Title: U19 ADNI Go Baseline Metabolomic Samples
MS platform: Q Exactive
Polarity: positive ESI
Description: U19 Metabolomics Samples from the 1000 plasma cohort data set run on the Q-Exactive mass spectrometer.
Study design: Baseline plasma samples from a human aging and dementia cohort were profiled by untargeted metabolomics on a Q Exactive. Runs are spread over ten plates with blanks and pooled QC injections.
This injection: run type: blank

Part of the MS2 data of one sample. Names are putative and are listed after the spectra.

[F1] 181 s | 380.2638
57.0342/8(C3H5O+) 60.8986/5 67.0549/6(C5H7+)
80.9483/7 81.0704/21(C6H9+) 81.9176/5
85.0655/5(C5H9O+) 90.9772/8 95.0495/8(C6H7O+)
95.0858/8(C7H11+) 97.0442/5 97.0652/12(C6H9O+)
99.0808/20(C6H11O+) 109.0649/34(C7H9O+) 111.0444/6(C6H7O2+)
119.0856/8(C9H11+) 121.0649/10(C8H9O+) 121.1011/12(C9H13+)
123.0805/17(C8H11O+) 127.0755/47(C7H11O2+) 131.0856/6(C10H11+)
135.1166/7(C10H15+) 139.1118/14(C9H15O+) 149.0963/6(C10H13O+)
154.8240/6 165.0906/6(C10H13O2+) 177.1271/8(C12H17O+)
188.1976/6 195.1376/12(C12H19O2+) 196.9780/6
223.1330/6 237.1481/17 273.1846/24
291.1949/100(C18H27O3+ (loss of H11NO4)) 292.1982/23 309.2053/11
[F2] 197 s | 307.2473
55.0550/15(C4H7+) 73.0654/100(C4H9O+) 74.0687/5
81.0703/3 90.9770/15 95.0859/3
101.0598/4(C5H9O2+) 109.0650/19(C7H9O+) 123.0804/6(C8H11O+)
126.1278/3 145.1223/3 291.1951/16
[F3] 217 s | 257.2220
55.0549/5(C4H7+) 57.0706/7(C4H9+) 62.9824/4
67.0548/6(C5H7+) 69.0341/8(C4H5O+) 69.0705/8(C5H9+)
80.9482/3 81.0704/10(C6H9+) 83.0859/5(C6H11+)
93.0702/9(C7H9+) 95.0859/24(C7H11+) 97.0651/6(C6H9O+)
97.1014/6(C7H13+) 107.0857/5(C8H11+) 109.1013/8(C8H13+)
111.0808/3 111.1171/4(C8H15+) 113.0965/4
121.1012/10(C9H13+) 123.1167/3 124.1119/3
133.1008/4 135.1166/7(C10H15+) 138.1274/4(C9H16N+)
161.1322/6(C12H17+ (loss of C2H12N2O2)) 177.1637/12(C13H21+ (loss of CH8N2O2)) 179.1423/4
187.1478/5 194.1900/20(C13H24N+ (loss of CH5NO2)) 214.1798/9(C12H24NO2+ (loss of C2H5N))
222.1852/13(C14H24NO+ (loss of H2O + NH3)) 223.1691/5 223.1878/4
240.1954/100(C14H26NO2+ (loss of NH3)) 241.1988/14 257.2220/8(precursor)
[F4] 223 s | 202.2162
57.0341/1 57.0706/7(C4H9+) 62.0607/7(C2H8NO+)
71.0861/4(C5H11+) 83.0860/3(C6H11+) 85.1016/2(C6H13+)
109.1014/2 116.9970/2 123.1170/2
125.0054/6 128.1433/47(C8H18N+ (loss of C4H10O)) 129.1466/10
147.1164/2 167.1068/1 184.2059/9(C12H26N+ (loss of H2O))
185.1531/2 186.0495/8 202.2162/100(precursor)
[F5] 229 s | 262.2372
56.0502/5(C3H6N+) 57.0705/3(C4H9+) 58.0658/5(C3H8N+)
71.0860/1 74.0606/7(C3H8NO+) 80.9483/7
85.1016/2(C6H13+) 88.0761/4(C4H10NO+) 90.9770/6
118.0863/2(C5H12NO2+) 122.0811/9(C4H12NO3+) 214.2162/35(C13H28NO+ (loss of CH4O2))
215.2197/6 244.2269/2(C14H30NO2+ (loss of H2O)) 262.2372/100(precursor)
[F6] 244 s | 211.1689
55.0549/35(C4H7+) 57.0706/7(C4H9+) 67.0548/46(C5H7+)
69.0705/34(C5H9+) 71.0497/11(C4H7O+) 79.0547/11(C6H7+)
80.9482/7 81.0704/57(C6H9+) 83.0860/52(C6H11+)
85.0652/9(C5H9O+) 88.0760/7 91.0546/15(C7H7+)
93.0702/26(C7H9+) 95.0859/100(C7H11+) 96.0892/10
97.0651/19(C6H9O+) 97.1015/32(C7H13+) 105.0701/17(C8H9+)
107.0857/15(C8H11+) 109.1013/64(C8H13+) 110.1047/7
111.0806/14(C7H11O+) 119.0856/32 121.1012/13(C9H13+ (loss of C4H10O2))
123.0804/10(C8H11O+ (loss of C5H12O)) 133.1011/34(C10H13+ (loss of C3H10O2)) 134.1044/7
135.1168/14(C10H15+ (loss of C3H8O2)) 137.0959/12(C9H13O+ (loss of C4H10O)) 147.1165/18(C11H15+ (loss of C2H8O2))
149.1322/13(C11H17+ (loss of C2H6O2)) 151.1479/13(C11H19+ (loss of C2H4O2)) 175.1478/61(C13H19+ (loss of 2 H2O))
176.1513/13 193.1584/27(C13H21O+ (loss of H2O)) 211.1686/16(precursor)
[F7] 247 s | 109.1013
55.0550/6(C4H7+ (loss of C4H6)) 65.0393/5(C5H5+ (loss of C3H8)) 67.0548/100(C5H7+ (loss of C3H6))
68.0581/7 72.9379/4 77.9992/5
79.0548/4 81.0704/25(C6H9+ (loss of C2H4)) 87.0045/63
88.0047/6 96.0096/12 97.0100/4
97.0286/3 100.0246/6 105.0034/12
109.1014/68(precursor)
[F8] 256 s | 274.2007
55.0549/5(C4H7+) 57.0706/26(C4H9+) 67.0549/43(C5H7+)
69.0705/11(C5H9+) 70.0657/33 71.0861/13(C5H11+)
80.9483/17 81.0704/10(C6H9+) 83.0860/8(C6H11+)
85.0652/23(C5H9O+) 85.1015/9(C6H13+) 88.0761/100
89.0794/6 90.9770/21 95.0496/7(C6H7O+)
95.0858/17(C7H11+) 97.1015/7(C7H13+) 102.0915/32
106.0864/71 109.1013/30(C8H13+) 113.0598/26(C6H9O2+)
121.1010/7(C9H13+) 123.1168/5(C9H15+) 125.0962/9(C8H13O+)
131.0701/15(C6H11O3+) 149.1316/5 175.1481/6(C13H19+ (loss of CH9NO4))
193.1586/7(C13H21O+ (loss of CH7NO3)) 228.1951/9 230.2472/8
233.1121/10 239.1638/7(C14H23O3+ (loss of H2O + NH3)) 256.2628/64
257.1742/39(C14H25O4+ (loss of NH3)) 257.2666/13 258.1770/5
[F9] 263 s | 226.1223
90.9770/44 91.0546/100(C7H7+) 92.0579/9
148.0755/8(C9H10NO+ (loss of C6H6)) 158.9638/3 181.1009/8(C14H13+ (loss of CH3NO))
226.1222/14(precursor)
[F10] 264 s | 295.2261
55.0550/7(C4H7+) 67.0548/18(C5H7+) 69.0704/13(C5H9+)
71.0861/24(C5H11+) 79.0547/10(C6H7+) 81.0704/19(C6H9+)
83.0860/7(C6H11+) 85.1016/9(C6H13+) 90.9770/23
91.0546/5(C7H7+) 93.0703/19(C7H9+) 95.0494/9(C6H7O+)
95.0859/16(C7H11+) 97.1015/8(C7H13+) 99.0807/16(C6H11O+)
105.0701/7(C8H9+) 107.0857/11(C8H11+) 109.1013/12(C8H13+)
119.0855/7(C9H11+) 121.1012/14(C9H13+) 125.0960/5(C8H13O+)
133.1011/6(C10H13+) 135.1168/9(C10H15+) 137.0959/9(C9H13O+)
139.1116/8(C9H15O+) 147.1166/6(C11H15+) 151.1115/17(C10H15O+)
158.9639/9 161.1321/7(C12H17+) 165.1270/8(C11H17O+)
171.1378/6(C10H19O2+) 179.1427/6(C12H19O+) 221.1533/6(C14H21O2+ (loss of C4H10O))
277.2157/67(C18H29O2+ (loss of H2O)) 278.2191/17 295.2260/100(precursor)
[F11] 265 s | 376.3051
57.0706/5(C4H9+) 67.0548/5(C5H7+) 69.0704/5(C5H9+)
79.0547/5(C6H7+) 85.1016/16(C6H13+) 93.0703/5(C7H9+)
95.0859/14(C7H11+) 97.0649/4 99.0809/4
105.0702/4(C8H9+) 107.0858/5(C8H11+) 113.0963/20(C7H13O+)
121.1012/8(C9H13+) 125.0962/4(C8H13O+) 137.0959/4
139.1115/10(C9H15O+) 147.1164/8(C11H15+) 154.8949/4
155.1063/5(C9H15O2+) 157.1221/7(C9H17O2+) 163.1116/4
165.1272/9(C11H17O+) 185.1170/17(C10H17O3+) 189.1126/4(C9H17O4+)
193.1220/5(C12H17O2+) 193.8659/4 203.1276/5(C10H19O4+)
206.7714/4 211.1326/9 277.2155/27
278.2197/10 295.2263/100(C18H31O3+ (loss of C2H11NO2)) 296.2292/16
313.2368/7(C18H33O4+ (loss of C2H9NO)) 314.2390/5 331.2474/7(C18H35O5+ (loss of C2H7N))
[F12] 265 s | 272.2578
57.0705/4(C4H9+) 70.0657/3 86.0605/8(C4H8NO+)
88.0761/6(C4H10NO+) 100.0760/14(C5H10NO+) 106.0865/4
254.2474/100(C16H32NO+ (loss of H2O)) 255.2507/23 256.2637/5
272.2578/39(precursor)
[F13] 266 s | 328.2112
55.0551/9(C4H7+) 57.0706/33(C4H9+) 62.9824/9
74.0971/11 81.0704/10(C6H9+) 83.0862/14(C6H11+)
85.1018/9(C6H13+) 90.9772/26 95.0860/19(C7H11+)
107.0858/19(C8H11+) 109.1015/14(C8H13+) 121.1013/10(C9H13+)
123.0806/9(C8H11O+) 137.0964/11(C9H13O+) 149.0959/42(C10H13O+)
150.0996/9 155.1062/11(C9H15O2+) 159.1170/13(C12H15+)
161.1324/11(C12H17+) 191.1066/16 201.1638/22(C15H21+)
219.1013/13 220.9349/12 229.1584/63(C16H21O+ (loss of CH9NO4))
247.1688/43(C16H23O2+ (loss of CH7NO3)) 249.1850/10(C16H25O2+ (loss of CH5NO3)) 257.1535/29(C17H21O2+ (loss of H9NO3))
258.1575/8 265.1795/22(C16H25O3+ (loss of CH5NO2)) 275.1639/100(C17H23O3+ (loss of 2 H2O + NH3))
276.1672/33 293.1745/92(C17H25O4+ (loss of H2O + NH3)) 293.2106/10
294.1794/10 311.1847/45(C17H27O5+ (loss of NH3)) 312.1880/9
[F14] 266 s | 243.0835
55.0549/6(C4H7+) 57.0706/7(C4H9+) 58.0658/7
67.0548/8(C5H7+) 69.0706/10(C5H9+) 71.0496/3
72.0813/5 76.0762/7 81.0704/11(C6H9+)
83.0860/11 90.9770/3 93.0702/4(C7H9+)
95.0859/22(C7H11+) 97.1015/13 100.1125/8
106.9509/5 107.0857/4(C8H11+) 107.9671/9
109.1014/13 119.0853/3 121.1013/3
123.1168/8 133.1009/5 147.1162/3
169.1696/4 189.1634/8 190.1670/3
207.1739/4 211.0573/6(C14H11S+ (loss of CH4O)) 225.1849/3
226.0807/100(C15H14S+•) 226.1794/3 227.0842/20
228.0763/4 243.0834/79(precursor)
[F15] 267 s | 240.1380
55.0550/6(C4H7+) 57.0706/7(C4H9+) 60.0451/6(C2H6NO+)
67.0549/6(C5H7+) 69.0705/15(C5H9+) 72.0451/4
81.0704/12(C6H9+) 83.0860/12(C6H11+) 91.0546/100(C7H7+)
92.0579/9 95.0859/17(C7H11+) 97.1015/12(C7H13+)
100.1124/22 107.0857/5(C8H11+) 109.1013/9(C8H13+)
111.1170/6 119.0856/5(C9H11+) 120.0808/16(C8H10N+)
121.1012/7(C9H13+) 123.0806/4(C8H11O+) 123.1169/4
125.0961/4(C8H13O+) 126.1275/6 133.1011/6(C10H13+)
137.0960/4 147.1165/6(C11H15+ (loss of C5H3NO)) 167.1540/6
181.1009/16(C14H13+ (loss of C2H5NO)) 187.1478/5 189.1636/11
198.2214/9 205.1588/4 207.1741/5
209.0593/18 223.1688/10 240.1377/30(precursor)
[F16] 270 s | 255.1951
55.0550/28(C4H7+) 57.0706/38(C4H9+) 60.0451/35
69.0705/86(C5H9+) 71.0861/18(C5H11+) 81.0704/29(C6H9+)
83.0860/57(C6H11+) 85.0653/28(C5H9O+) 95.0859/68(C7H11+)
97.1015/38(C7H13+) 99.0807/32(C6H11O+) 107.0858/52(C8H11+)
109.1014/88(C8H13+) 111.0806/21(C7H11O+) 111.1171/23(C8H15+)
113.0598/26(C6H9O2+) 121.1012/77(C9H13+) 123.0806/20(C8H11O+)
123.1170/29(C9H15+) 135.1167/44(C10H15+) 137.0960/30(C9H13O+)
149.1323/17(C11H17+) 151.1116/31(C10H15O+) 161.1325/34(C12H17+ (loss of C3H10O3))
175.1480/16(C13H19+ (loss of C2H8O3)) 177.1274/23(C12H17O+ (loss of C3H10O2)) 177.1636/36(C13H21+ (loss of C2H6O3))
179.1427/35(C12H19O+ (loss of C3H8O2)) 191.1793/86(C14H23+ (loss of CH2O2 + H2O)) 209.1170/89
212.2371/49 213.2405/16 219.1741/54(C15H23O+ (loss of 2 H2O))
237.1118/26 237.1846/100(C15H25O2+ (loss of H2O)) 238.1880/21
[F17] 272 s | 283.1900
59.0499/5(C3H7O+) 80.9483/16 90.9771/5
91.0546/3 93.0703/4 107.0494/6(C7H7O+)
109.0649/6(C7H9O+) 121.0648/57(C8H9O+) 121.1011/3
122.0681/5 147.0802/3 149.0959/100(C10H13O+)
150.0993/11
[F18] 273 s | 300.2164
57.0706/5(C4H9+) 59.0499/4 69.0705/4(C5H9+)
71.0862/3 81.0703/4(C6H9+) 83.0860/5(C6H11+)
95.0859/4(C7H11+) 96.9221/3 97.1015/4(C7H13+)
113.0598/4 121.0648/22(C8H9O+) 149.0959/100(C10H13O+)
150.0992/11 207.1377/7(C13H19O2+ (loss of C3H11NO2))

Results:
F1 (380.2638): Likely formula C18H34O7 ([M+NH4]+, ion C18H38NO7+).
F2 (307.2473): Composition C16H35O5+; not identified further.
Candidates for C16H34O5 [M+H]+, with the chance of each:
- 4-[4-[4-(4-hydroxybutoxy)butoxy]butoxy]butan-1-ol, OCCCCOCCCCOCCCCOCCCCO 12%
- none of these 88%
F3 (257.2220): Likely formula C14H28N2O2 ([M+H]+, ion C14H29N2O2+). Class: Fatty Acyls.
Candidates, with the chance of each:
- tetradecanediamide, NC(=O)CCCCCCCCCCCCC(N)=O as [M+H]+ 44%
- 13-cyanotridecanoic acid, N#CCCCCCCCCCCCCC(=O)O as [M+NH4]+ 7%
- none of these 49%
F4 (202.2162): Likely formula C12H27NO ([M+H]+, ion C12H28NO+).
F5 (262.2372): Composition C14H32NO3+; not identified further. Class: Organonitrogen compounds.
Candidates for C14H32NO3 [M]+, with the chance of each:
- CCCCCCCCCC[N+](O)(CCO)CCO (in silico) 15%
- none of these 85%
F6 (211.1689): Composition C13H23O2+; not identified further.
F7 (109.1013): Composition C8H13+; not identified further. May be an in-source fragment.
F8 (274.2007): Composition C14H28NO4+; not identified further.
F9 (226.1223): Composition C15H16NO+; not identified further.
F10 (295.2261): Composition C18H31O3+; not identified further.
F11 (376.3051): Likely formula C20H38O5 ([M+NH4]+, ion C20H42NO5+).
F12 (272.2578): Likely formula C16H33NO2 ([M+H]+, ion C16H34NO2+).
Candidates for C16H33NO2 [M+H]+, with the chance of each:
- CCCCCCCCCCCCN1CCOC(O)C1 (in silico) 11%
- none of these 89%
F13 (328.2112): Composition C17H30NO5+; not identified further.
F14 (243.0835): Level 4: C15H15OS+.
F15 (240.1380): Likely formula C16H17NO ([M+H]+, ion C16H18NO+).
Candidates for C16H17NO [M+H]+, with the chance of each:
- N,N-dibenzylacetamide, CC(=O)N(Cc1ccccc1)Cc1ccccc1 46%
- none of these 54%
F16 (255.1951): Composition C15H27O3+; not identified further.
F17 (283.1900): Likely formula C16H26O4 ([M+H]+, ion C16H27O4+).
F18 (300.2164): Likely formula C16H26O4 ([M+NH4]+, ion C16H30NO4+).
